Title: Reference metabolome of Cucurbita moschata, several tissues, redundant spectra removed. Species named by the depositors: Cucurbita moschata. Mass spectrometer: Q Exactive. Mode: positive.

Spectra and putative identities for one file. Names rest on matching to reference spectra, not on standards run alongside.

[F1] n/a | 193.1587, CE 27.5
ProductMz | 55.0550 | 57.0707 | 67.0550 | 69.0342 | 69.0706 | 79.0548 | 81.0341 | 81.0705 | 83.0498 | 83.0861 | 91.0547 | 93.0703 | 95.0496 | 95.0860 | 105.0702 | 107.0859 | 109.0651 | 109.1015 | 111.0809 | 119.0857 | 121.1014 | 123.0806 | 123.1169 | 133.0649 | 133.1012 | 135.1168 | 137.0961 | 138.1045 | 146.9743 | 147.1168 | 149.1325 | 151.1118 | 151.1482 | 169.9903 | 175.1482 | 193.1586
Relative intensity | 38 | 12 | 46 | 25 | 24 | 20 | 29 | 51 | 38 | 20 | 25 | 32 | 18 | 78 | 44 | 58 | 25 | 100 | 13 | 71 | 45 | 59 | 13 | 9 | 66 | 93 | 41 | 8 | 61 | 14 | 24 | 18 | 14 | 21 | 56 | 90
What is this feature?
Level 3: related to the [M+H-2H2O]+ ion of 12-Hydroxy lauric acid, O=C(O)CCCCCCCCCCCO, with +C (+12.0000 Da). 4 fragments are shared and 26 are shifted. Ion formula C13H21O+. The scaffold is a hypothesis.
Annotated peaks: 55.0550 = C4H7+; 57.0707 = C4H9+; 67.0550 = C5H7+; 69.0342 = C4H5O+; 69.0706 = C5H9+; 79.0548 = C6H7+; 81.0341 = C5H5O+; 81.0705 = C6H9+; 83.0498 = C5H7O+; 83.0861 = C6H11+; 91.0547 = C7H7+; 93.0703 = C7H9+; 95.0496 = C6H7O+; 95.0860 = C7H11+; 105.0702 = C8H9+; 107.0859 = C8H11+; 109.0651 = C7H9O+; 109.1015 = C8H13+; 111.0809 = C7H11O+; 119.0857 = C9H11+; 121.1014 = C9H13+; 123.0806 = C8H11O+; 123.1169 = C9H15+; 133.1012 = C10H13+; 135.1168 = C10H15+; 137.0961 = C9H13O+; 147.1168 = C11H15+; 149.1325 = C11H17+; 151.1118 = C10H15O+; 151.1482 = C11H19+; 175.1482 = C13H19+; 193.1586 = C13H21O+ (precursor)

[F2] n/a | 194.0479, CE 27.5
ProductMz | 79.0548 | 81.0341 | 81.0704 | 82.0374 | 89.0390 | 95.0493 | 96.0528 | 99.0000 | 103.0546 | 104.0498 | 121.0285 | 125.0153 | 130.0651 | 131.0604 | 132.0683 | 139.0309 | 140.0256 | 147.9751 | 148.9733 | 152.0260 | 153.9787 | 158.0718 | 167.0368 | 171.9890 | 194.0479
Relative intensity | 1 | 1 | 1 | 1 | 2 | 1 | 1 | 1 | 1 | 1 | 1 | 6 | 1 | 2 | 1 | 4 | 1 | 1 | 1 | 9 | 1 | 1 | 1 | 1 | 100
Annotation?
The ion is C9H9ClN3+. Likely class: Azoles. Estimated probability 0.93.
Annotated peaks: 79.0548 = C6H7+; 89.0390 = C7H5+; 99.0000 = C5H4Cl+; 103.0546 = C8H7+; 104.0498 = C7H6N+; 125.0153 = C7H6Cl+; 130.0651 = C9H8N+; 131.0604 = C8H7N2+; 132.0683 = C8H8N2+•; 139.0309 = C8H8Cl+; 140.0256 = C7H7ClN+; 152.0260 = C8H7ClN+; 158.0718 = C9H8N3+; 167.0368 = C8H8ClN2+; 194.0479 = C9H9ClN3+ (precursor)

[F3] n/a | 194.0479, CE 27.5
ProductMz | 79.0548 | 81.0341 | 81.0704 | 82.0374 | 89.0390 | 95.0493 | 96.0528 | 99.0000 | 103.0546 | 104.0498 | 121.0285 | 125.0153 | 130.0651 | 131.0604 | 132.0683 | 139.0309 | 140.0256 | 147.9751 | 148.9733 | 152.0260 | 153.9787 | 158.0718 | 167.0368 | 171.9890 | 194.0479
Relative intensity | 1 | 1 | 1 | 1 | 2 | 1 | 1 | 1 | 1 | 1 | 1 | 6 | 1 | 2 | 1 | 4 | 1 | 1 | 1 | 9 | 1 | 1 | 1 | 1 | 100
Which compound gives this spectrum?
The ion is C9H9ClN3+. Likely class: Azoles. Estimated probability 0.93.
Annotated peaks: 79.0548 = C6H7+; 89.0390 = C7H5+; 99.0000 = C5H4Cl+; 103.0546 = C8H7+; 104.0498 = C7H6N+; 125.0153 = C7H6Cl+; 130.0651 = C9H8N+; 131.0604 = C8H7N2+; 132.0683 = C8H8N2+•; 139.0309 = C8H8Cl+; 140.0256 = C7H7ClN+; 152.0260 = C8H7ClN+; 158.0718 = C9H8N3+; 167.0368 = C8H8ClN2+; 194.0479 = C9H9ClN3+ (precursor)

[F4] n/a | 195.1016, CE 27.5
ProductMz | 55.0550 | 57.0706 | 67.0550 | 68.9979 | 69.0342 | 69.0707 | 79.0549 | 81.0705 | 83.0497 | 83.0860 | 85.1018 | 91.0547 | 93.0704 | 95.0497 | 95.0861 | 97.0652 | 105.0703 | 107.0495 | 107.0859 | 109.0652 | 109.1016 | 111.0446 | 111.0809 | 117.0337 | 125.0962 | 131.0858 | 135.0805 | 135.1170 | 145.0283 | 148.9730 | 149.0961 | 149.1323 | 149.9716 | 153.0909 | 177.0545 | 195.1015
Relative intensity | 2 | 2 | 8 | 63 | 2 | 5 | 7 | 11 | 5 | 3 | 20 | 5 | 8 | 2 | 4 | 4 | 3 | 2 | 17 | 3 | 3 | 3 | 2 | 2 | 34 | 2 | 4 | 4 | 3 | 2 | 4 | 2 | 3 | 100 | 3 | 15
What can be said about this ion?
The ion is C11H15O3+. Estimated probability 1.00.
Annotated peaks: 67.0550 = C5H7+; 68.9979 = C3HO2+; 69.0707 = C5H9+; 79.0549 = C6H7+; 81.0705 = C6H9+; 83.0497 = C5H7O+; 91.0547 = C7H7+; 93.0704 = C7H9+; 95.0861 = C7H11+; 107.0859 = C8H11+; 125.0962 = C8H13O+; 135.0805 = C9H11O+; 153.0909 = C9H13O2+; 195.1015 = C11H15O3+ (precursor)

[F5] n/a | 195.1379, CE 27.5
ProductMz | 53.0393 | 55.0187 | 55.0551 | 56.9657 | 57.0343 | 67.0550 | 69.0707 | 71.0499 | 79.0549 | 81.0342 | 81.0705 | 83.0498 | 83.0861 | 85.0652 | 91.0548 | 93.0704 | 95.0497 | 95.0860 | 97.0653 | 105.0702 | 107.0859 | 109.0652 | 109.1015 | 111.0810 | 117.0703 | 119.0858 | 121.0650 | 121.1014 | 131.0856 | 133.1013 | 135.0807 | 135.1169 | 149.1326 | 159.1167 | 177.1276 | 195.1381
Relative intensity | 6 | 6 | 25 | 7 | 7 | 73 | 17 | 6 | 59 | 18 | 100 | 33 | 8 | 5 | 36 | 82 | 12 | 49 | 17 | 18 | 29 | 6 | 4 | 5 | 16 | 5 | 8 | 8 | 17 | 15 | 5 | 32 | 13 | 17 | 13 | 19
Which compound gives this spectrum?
The ion is C12H19O2+. Estimated probability 1.00.
Annotated peaks: 53.0393 = C4H5+; 55.0187 = C3H3O+; 55.0551 = C4H7+; 57.0343 = C3H5O+; 67.0550 = C5H7+; 69.0707 = C5H9+; 71.0499 = C4H7O+; 79.0549 = C6H7+; 81.0342 = C5H5O+; 81.0705 = C6H9+; 83.0498 = C5H7O+; 83.0861 = C6H11+; 85.0652 = C5H9O+; 91.0548 = C7H7+; 93.0704 = C7H9+; 95.0497 = C6H7O+; 95.0860 = C7H11+; 97.0653 = C6H9O+; 105.0702 = C8H9+; 107.0859 = C8H11+; 109.0652 = C7H9O+; 109.1015 = C8H13+; 111.0810 = C7H11O+; 117.0703 = C9H9+; 119.0858 = C9H11+; 121.0650 = C8H9O+; 121.1014 = C9H13+; 131.0856 = C10H11+; 133.1013 = C10H13+; 135.0807 = C9H11O+; 135.1169 = C10H15+; 149.1326 = C11H17+; 159.1167 = C12H15+; 177.1276 = C12H17O+; 195.1381 = C12H19O2+ (precursor)

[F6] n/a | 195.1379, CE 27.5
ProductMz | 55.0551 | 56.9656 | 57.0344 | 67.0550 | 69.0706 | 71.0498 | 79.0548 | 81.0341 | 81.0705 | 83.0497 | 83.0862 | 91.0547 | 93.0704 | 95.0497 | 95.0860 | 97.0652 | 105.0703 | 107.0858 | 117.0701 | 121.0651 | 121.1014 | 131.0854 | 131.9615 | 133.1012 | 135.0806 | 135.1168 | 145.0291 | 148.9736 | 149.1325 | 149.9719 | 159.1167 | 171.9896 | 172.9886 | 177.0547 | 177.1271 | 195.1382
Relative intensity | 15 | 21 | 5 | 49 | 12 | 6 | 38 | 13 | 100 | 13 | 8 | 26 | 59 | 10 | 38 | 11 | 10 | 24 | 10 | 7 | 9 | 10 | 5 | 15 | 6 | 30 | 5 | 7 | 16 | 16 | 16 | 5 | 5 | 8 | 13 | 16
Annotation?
The ion is C12H19O2+. Estimated probability 1.00.
Annotated peaks: 55.0551 = C4H7+; 57.0344 = C3H5O+; 67.0550 = C5H7+; 69.0706 = C5H9+; 71.0498 = C4H7O+; 79.0548 = C6H7+; 81.0341 = C5H5O+; 81.0705 = C6H9+; 83.0497 = C5H7O+; 83.0862 = C6H11+; 91.0547 = C7H7+; 93.0704 = C7H9+; 95.0497 = C6H7O+; 95.0860 = C7H11+; 97.0652 = C6H9O+; 105.0703 = C8H9+; 107.0858 = C8H11+; 117.0701 = C9H9+; 121.0651 = C8H9O+; 121.1014 = C9H13+; 131.0854 = C10H11+; 133.1012 = C10H13+; 135.0806 = C9H11O+; 135.1168 = C10H15+; 149.1325 = C11H17+; 159.1167 = C12H15+; 177.1271 = C12H17O+; 195.1382 = C12H19O2+ (precursor)

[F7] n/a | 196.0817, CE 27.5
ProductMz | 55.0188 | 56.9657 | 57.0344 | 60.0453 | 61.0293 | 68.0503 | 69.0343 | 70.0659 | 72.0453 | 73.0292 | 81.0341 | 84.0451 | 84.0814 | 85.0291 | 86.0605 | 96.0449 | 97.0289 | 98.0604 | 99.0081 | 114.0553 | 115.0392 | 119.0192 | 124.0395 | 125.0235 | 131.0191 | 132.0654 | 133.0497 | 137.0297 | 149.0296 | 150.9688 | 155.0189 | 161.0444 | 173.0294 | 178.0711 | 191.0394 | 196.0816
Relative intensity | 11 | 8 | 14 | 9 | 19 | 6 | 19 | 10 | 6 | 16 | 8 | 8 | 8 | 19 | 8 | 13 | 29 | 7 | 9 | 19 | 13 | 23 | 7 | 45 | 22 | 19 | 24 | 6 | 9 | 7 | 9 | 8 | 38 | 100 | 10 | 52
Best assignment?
Likely formula C6H13NO6 ([M+H]+, ion C6H14NO6+). Estimated probability 0.92.
Annotated peaks: 55.0188 = C3H3O+; 57.0344 = C3H5O+; 60.0453 = C2H6NO+; 61.0293 = C2H5O2+; 68.0503 = C4H6N+; 69.0343 = C4H5O+; 70.0659 = C4H8N+; 72.0453 = C3H6NO+; 73.0292 = C3H5O2+; 81.0341 = C5H5O+; 84.0451 = C4H6NO+; 84.0814 = C5H10N+; 85.0291 = C4H5O2+; 86.0605 = C4H8NO+; 96.0449 = C5H6NO+; 97.0289 = C5H5O2+; 98.0604 = C5H8NO+; 99.0081 = C4H3O3+; 114.0553 = C5H8NO2+; 115.0392 = C5H7O3+; 124.0395 = C6H6NO2+; 125.0235 = C6H5O3+; 132.0654 = C5H10NO3+; 133.0497 = C5H9O4+; 161.0444 = C6H9O5+; 178.0711 = C6H12NO5+; 196.0816 = C6H14NO6+ (precursor)
Chance of each structure for C6H13NO6 [M+H]+: 0.24 6-amino-2,3,4,5-tetrahydroxyhexanoic acid, NCC(O)C(O)C(O)C(O)C(=O)O; 0.04 2,3,4,5,6-pentahydroxyhexanamide, NC(=O)C(O)C(O)C(O)C(O)CO; 0.04 5-amino-2,3,4,6-tetrahydroxyhexanoic acid, NC(CO)C(O)C(O)C(O)C(=O)O; 0.68 other

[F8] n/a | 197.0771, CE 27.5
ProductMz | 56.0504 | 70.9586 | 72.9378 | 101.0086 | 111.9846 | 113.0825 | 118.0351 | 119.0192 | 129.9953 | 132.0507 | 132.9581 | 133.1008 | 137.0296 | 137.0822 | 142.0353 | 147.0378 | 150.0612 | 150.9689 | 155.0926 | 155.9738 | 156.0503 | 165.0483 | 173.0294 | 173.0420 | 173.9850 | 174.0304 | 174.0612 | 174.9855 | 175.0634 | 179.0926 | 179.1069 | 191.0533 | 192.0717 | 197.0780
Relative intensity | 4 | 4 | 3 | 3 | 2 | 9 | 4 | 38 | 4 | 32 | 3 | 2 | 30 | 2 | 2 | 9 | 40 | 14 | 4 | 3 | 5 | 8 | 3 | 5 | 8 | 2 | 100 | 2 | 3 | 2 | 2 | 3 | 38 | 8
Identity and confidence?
Not annotated.

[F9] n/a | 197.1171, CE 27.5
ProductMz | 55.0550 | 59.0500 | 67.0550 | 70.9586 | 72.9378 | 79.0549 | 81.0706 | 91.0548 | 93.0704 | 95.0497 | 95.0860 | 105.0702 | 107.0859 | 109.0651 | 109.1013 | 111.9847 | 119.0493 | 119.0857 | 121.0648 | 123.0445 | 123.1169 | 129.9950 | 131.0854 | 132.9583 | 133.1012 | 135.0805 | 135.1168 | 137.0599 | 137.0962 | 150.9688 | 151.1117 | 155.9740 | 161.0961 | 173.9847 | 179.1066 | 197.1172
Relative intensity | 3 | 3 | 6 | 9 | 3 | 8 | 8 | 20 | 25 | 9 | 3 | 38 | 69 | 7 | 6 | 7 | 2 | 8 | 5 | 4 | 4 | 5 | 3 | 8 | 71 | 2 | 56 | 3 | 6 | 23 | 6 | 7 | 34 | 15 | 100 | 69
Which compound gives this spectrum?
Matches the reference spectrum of Loliolide. Formula C11H16O3, ion [M+H]+, structure CC1(C)CC(O)CC2(C)OC(=O)C=C12. (Organoheterocyclic compounds > Benzofurans).
Annotated peaks: 79.0549 = C6H7+; 81.0706 = C6H9+; 91.0548 = C7H7+; 93.0704 = C7H9+; 95.0497 = C6H7O+; 95.0860 = C7H11+; 105.0702 = C8H9+; 107.0859 = C8H11+; 109.0651 = C7H9O+; 109.1013 = C8H13+; 119.0493 = C8H7O+; 119.0857 = C9H11+; 121.0648 = C8H9O+; 123.0445 = C7H7O2+; 123.1169 = C9H15+; 131.0854 = C10H11+; 133.1012 = C10H13+; 135.0805 = C9H11O+; 135.1168 = C10H15+; 137.0599 = C8H9O2+; 137.0962 = C9H13O+; 151.1117 = C10H15O+; 161.0961 = C11H13O+; 179.1066 = C11H15O2+; 197.1172 = C11H17O3+ (precursor)

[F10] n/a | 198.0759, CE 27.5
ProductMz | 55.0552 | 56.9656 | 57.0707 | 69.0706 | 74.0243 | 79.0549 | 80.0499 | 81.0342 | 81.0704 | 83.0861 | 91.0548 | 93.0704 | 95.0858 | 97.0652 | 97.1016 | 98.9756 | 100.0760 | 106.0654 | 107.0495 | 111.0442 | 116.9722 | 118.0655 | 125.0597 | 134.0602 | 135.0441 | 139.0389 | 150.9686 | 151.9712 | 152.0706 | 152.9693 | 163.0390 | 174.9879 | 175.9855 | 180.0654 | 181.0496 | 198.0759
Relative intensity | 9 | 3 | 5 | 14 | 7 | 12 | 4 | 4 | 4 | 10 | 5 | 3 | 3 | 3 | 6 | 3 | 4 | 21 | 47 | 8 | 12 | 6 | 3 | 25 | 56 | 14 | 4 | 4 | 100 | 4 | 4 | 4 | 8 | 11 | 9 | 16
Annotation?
Likely formula C9H11NO4 ([M+H]+, ion C9H12NO4+). Estimated probability 0.93.
Annotated peaks: 55.0552 = C4H7+; 57.0707 = C4H9+; 69.0706 = C5H9+; 74.0243 = C2H4NO2+; 79.0549 = C6H7+; 81.0342 = C5H5O+; 83.0861 = C6H11+; 91.0548 = C7H7+; 106.0654 = C7H8N+; 107.0495 = C7H7O+; 111.0442 = C6H7O2+; 118.0655 = C8H8N+; 134.0602 = C8H8NO+; 135.0441 = C8H7O2+; 139.0389 = C7H7O3+; 152.0706 = C8H10NO2+; 163.0390 = C9H7O3+; 180.0654 = C9H10NO3+; 181.0496 = C9H9O4+; 198.0759 = C9H12NO4+ (precursor)

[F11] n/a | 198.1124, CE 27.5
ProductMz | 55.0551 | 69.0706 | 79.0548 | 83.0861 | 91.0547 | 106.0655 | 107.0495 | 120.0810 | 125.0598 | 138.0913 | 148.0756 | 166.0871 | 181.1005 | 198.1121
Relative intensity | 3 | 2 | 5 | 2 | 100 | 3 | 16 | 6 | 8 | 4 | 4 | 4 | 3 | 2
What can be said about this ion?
The ion is C10H16NO3+. Estimated probability 1.00.
Annotated peaks: 79.0548 = C6H7+; 91.0547 = C7H7+; 107.0495 = C7H7O+; 125.0598 = C7H9O2+; 198.1121 = C10H16NO3+ (precursor)
Chance of each structure for C10H15NO3 [M+H]+: 0.14 Metanephrine, CNCC(O)c1ccc(O)c(OC)c1; 0.86 other

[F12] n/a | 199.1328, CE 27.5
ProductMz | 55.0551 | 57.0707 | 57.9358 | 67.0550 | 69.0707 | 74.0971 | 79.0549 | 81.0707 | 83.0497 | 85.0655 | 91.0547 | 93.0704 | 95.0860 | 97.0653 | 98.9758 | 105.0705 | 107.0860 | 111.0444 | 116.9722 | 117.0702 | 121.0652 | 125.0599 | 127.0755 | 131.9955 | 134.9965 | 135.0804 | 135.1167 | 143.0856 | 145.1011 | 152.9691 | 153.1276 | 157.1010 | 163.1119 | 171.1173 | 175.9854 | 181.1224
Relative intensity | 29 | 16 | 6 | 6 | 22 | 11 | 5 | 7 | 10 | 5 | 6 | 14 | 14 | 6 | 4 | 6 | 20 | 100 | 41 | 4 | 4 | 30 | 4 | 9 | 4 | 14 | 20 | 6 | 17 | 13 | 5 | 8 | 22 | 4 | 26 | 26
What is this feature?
Likely formula C11H18O3 ([M+H]+, ion C11H19O3+). Estimated probability 0.91.
Annotated peaks: 55.0551 = C4H7+; 57.0707 = C4H9+; 67.0550 = C5H7+; 69.0707 = C5H9+; 79.0549 = C6H7+; 81.0707 = C6H9+; 83.0497 = C5H7O+; 85.0655 = C5H9O+; 91.0547 = C7H7+; 93.0704 = C7H9+; 95.0860 = C7H11+; 97.0653 = C6H9O+; 105.0705 = C8H9+; 107.0860 = C8H11+; 111.0444 = C6H7O2+; 117.0702 = C9H9+; 125.0599 = C7H9O2+; 135.0804 = C9H11O+; 135.1167 = C10H15+; 145.1011 = C11H13+; 153.1276 = C10H17O+; 163.1119 = C11H15O+; 181.1224 = C11H17O2+

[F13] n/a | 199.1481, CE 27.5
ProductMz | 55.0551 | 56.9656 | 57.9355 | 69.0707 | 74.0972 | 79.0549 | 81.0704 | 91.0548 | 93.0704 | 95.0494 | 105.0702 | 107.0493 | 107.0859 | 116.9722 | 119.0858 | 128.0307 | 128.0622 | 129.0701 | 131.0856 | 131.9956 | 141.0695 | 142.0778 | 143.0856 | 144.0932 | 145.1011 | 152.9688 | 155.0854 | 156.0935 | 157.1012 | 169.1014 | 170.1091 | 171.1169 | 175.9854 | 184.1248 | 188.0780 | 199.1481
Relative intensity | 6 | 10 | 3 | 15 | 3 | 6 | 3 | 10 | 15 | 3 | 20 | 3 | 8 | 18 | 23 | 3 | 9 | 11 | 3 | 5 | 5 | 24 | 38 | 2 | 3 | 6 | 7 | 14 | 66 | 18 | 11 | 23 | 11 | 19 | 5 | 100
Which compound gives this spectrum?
The ion is C15H19+. Estimated probability 1.00.
Annotated peaks: 55.0551 = C4H7+; 69.0707 = C5H9+; 79.0549 = C6H7+; 81.0704 = C6H9+; 91.0548 = C7H7+; 93.0704 = C7H9+; 105.0702 = C8H9+; 107.0859 = C8H11+; 119.0858 = C9H11+; 128.0622 = C10H8+•; 129.0701 = C10H9+; 131.0856 = C10H11+; 141.0695 = C11H9+; 142.0778 = C11H10+•; 143.0856 = C11H11+; 145.1011 = C11H13+; 155.0854 = C12H11+; 156.0935 = C12H12+•; 157.1012 = C12H13+; 169.1014 = C13H13+; 170.1091 = C13H14+•; 171.1169 = C13H15+; 184.1248 = C14H16+•; 199.1481 = C15H19+ (precursor)

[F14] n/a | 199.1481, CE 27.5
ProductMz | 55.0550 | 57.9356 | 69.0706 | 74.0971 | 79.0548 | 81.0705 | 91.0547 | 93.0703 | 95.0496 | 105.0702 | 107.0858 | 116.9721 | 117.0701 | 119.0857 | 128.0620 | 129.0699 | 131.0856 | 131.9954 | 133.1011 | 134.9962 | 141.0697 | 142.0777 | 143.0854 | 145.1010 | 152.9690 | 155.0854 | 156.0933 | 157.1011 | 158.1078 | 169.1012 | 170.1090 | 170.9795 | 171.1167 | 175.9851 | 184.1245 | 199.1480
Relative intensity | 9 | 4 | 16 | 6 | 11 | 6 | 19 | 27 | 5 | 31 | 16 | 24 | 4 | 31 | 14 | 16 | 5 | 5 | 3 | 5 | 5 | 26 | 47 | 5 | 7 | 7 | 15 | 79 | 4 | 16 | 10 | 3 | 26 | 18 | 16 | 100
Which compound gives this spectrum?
The ion is C15H19+. Estimated probability 1.00.
Annotated peaks: 55.0550 = C4H7+; 69.0706 = C5H9+; 79.0548 = C6H7+; 81.0705 = C6H9+; 91.0547 = C7H7+; 93.0703 = C7H9+; 105.0702 = C8H9+; 107.0858 = C8H11+; 117.0701 = C9H9+; 119.0857 = C9H11+; 128.0620 = C10H8+•; 129.0699 = C10H9+; 131.0856 = C10H11+; 141.0697 = C11H9+; 142.0777 = C11H10+•; 143.0854 = C11H11+; 145.1010 = C11H13+; 155.0854 = C12H11+; 156.0933 = C12H12+•; 157.1011 = C12H13+; 169.1012 = C13H13+; 170.1090 = C13H14+•; 171.1167 = C13H15+; 184.1245 = C14H16+•; 199.1480 = C15H19+ (precursor)

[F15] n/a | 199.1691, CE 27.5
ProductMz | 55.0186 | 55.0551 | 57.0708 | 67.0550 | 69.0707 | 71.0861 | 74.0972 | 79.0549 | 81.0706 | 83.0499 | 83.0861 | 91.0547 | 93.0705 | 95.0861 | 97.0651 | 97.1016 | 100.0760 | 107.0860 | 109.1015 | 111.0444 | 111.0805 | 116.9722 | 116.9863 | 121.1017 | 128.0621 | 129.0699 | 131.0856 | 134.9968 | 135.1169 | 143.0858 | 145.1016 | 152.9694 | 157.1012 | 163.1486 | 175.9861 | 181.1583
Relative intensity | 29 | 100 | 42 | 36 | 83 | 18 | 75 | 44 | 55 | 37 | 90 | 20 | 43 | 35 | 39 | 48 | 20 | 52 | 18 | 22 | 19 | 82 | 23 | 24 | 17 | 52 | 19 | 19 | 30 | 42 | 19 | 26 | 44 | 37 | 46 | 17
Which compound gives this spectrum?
The ion is C12H23O2+. Estimated probability 1.00.
Annotated peaks: 55.0186 = C3H3O+; 55.0551 = C4H7+; 57.0708 = C4H9+; 67.0550 = C5H7+; 69.0707 = C5H9+; 71.0861 = C5H11+; 79.0549 = C6H7+; 81.0706 = C6H9+; 83.0499 = C5H7O+; 83.0861 = C6H11+; 91.0547 = C7H7+; 93.0705 = C7H9+; 95.0861 = C7H11+; 97.0651 = C6H9O+; 97.1016 = C7H13+; 107.0860 = C8H11+; 109.1015 = C8H13+; 111.0805 = C7H11O+; 121.1017 = C9H13+; 135.1169 = C10H15+; 163.1486 = C12H19+; 181.1583 = C12H21O+
Chance of each structure: 0.30 5-Dodecanolide, CCCCCCCC1CCCC(=O)O1 as [M+H]+; 0.03 3-hydroxylauric acid, CCCCCCCCCC(O)CC(=O)O as [M+H-H2O]+; 0.67 other

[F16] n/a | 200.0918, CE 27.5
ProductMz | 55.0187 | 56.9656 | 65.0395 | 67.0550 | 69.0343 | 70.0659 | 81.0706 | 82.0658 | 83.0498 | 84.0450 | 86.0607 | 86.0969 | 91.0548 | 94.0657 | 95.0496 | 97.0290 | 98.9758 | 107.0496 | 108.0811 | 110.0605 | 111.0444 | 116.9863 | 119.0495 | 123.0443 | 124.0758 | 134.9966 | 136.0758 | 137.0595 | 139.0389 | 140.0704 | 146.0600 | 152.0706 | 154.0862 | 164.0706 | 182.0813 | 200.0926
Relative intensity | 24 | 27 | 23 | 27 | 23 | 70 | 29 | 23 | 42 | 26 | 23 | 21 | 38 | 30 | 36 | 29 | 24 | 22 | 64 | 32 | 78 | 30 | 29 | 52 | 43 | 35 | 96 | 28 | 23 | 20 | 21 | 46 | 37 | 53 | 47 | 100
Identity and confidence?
The ion is C9H14NO4+. Estimated probability 0.99.
Annotated peaks: 55.0187 = C3H3O+; 65.0395 = C5H5+; 67.0550 = C5H7+; 69.0343 = C4H5O+; 70.0659 = C4H8N+; 81.0706 = C6H9+; 82.0658 = C5H8N+; 83.0498 = C5H7O+; 84.0450 = C4H6NO+; 86.0607 = C4H8NO+; 86.0969 = C5H12N+; 91.0548 = C7H7+; 94.0657 = C6H8N+; 95.0496 = C6H7O+; 97.0290 = C5H5O2+; 107.0496 = C7H7O+; 108.0811 = C7H10N+; 110.0605 = C6H8NO+; 111.0444 = C6H7O2+; 119.0495 = C8H7O+; 123.0443 = C7H7O2+; 124.0758 = C7H10NO+; 136.0758 = C8H10NO+; 137.0595 = C8H9O2+; 139.0389 = C7H7O3+; 140.0704 = C7H10NO2+; 146.0600 = C9H8NO+; 152.0706 = C8H10NO2+; 154.0862 = C8H12NO2+; 164.0706 = C9H10NO2+; 182.0813 = C9H12NO3+; 200.0926 = C9H14NO4+ (precursor)

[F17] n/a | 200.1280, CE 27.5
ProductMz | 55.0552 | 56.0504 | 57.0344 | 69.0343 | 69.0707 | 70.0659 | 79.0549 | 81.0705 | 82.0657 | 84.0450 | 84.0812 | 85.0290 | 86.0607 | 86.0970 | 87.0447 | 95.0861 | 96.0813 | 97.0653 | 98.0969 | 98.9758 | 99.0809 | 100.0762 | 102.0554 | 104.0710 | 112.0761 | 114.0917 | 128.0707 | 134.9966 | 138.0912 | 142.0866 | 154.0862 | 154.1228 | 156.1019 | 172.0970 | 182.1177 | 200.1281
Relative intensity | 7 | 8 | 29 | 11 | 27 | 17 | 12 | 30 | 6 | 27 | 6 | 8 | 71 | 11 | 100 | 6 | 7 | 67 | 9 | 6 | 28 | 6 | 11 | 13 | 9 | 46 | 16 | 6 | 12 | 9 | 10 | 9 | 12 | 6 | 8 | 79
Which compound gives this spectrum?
The ion is C10H18NO3+. Estimated probability 0.99.
Annotated peaks: 55.0552 = C4H7+; 56.0504 = C3H6N+; 57.0344 = C3H5O+; 69.0343 = C4H5O+; 69.0707 = C5H9+; 70.0659 = C4H8N+; 79.0549 = C6H7+; 81.0705 = C6H9+; 82.0657 = C5H8N+; 84.0450 = C4H6NO+; 84.0812 = C5H10N+; 85.0290 = C4H5O2+; 86.0607 = C4H8NO+; 86.0970 = C5H12N+; 87.0447 = C4H7O2+; 95.0861 = C7H11+; 96.0813 = C6H10N+; 97.0653 = C6H9O+; 98.0969 = C6H12N+; 99.0809 = C6H11O+; 100.0762 = C5H10NO+; 102.0554 = C4H8NO2+; 104.0710 = C4H10NO2+; 112.0761 = C6H10NO+; 114.0917 = C6H12NO+; 128.0707 = C6H10NO2+; 138.0912 = C8H12NO+; 142.0866 = C7H12NO2+; 154.0862 = C8H12NO2+; 154.1228 = C9H16NO+; 156.1019 = C8H14NO2+; 172.0970 = C8H14NO3+; 182.1177 = C10H16NO2+; 200.1281 = C10H18NO3+ (precursor)

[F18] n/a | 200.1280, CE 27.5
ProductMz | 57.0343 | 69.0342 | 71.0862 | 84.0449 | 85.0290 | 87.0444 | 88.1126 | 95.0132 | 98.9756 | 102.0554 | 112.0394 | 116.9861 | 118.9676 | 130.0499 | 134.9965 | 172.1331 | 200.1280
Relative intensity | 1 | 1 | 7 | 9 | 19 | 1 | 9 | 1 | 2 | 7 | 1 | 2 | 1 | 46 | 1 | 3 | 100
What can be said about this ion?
The ion is C10H18NO3+. Estimated probability 0.98.
Annotated peaks: 71.0862 = C5H11+; 84.0449 = C4H6NO+; 85.0290 = C4H5O2+; 88.1126 = C5H14N+; 102.0554 = C4H8NO2+; 130.0499 = C5H8NO3+; 172.1331 = C9H18NO2+; 200.1280 = C10H18NO3+ (precursor)
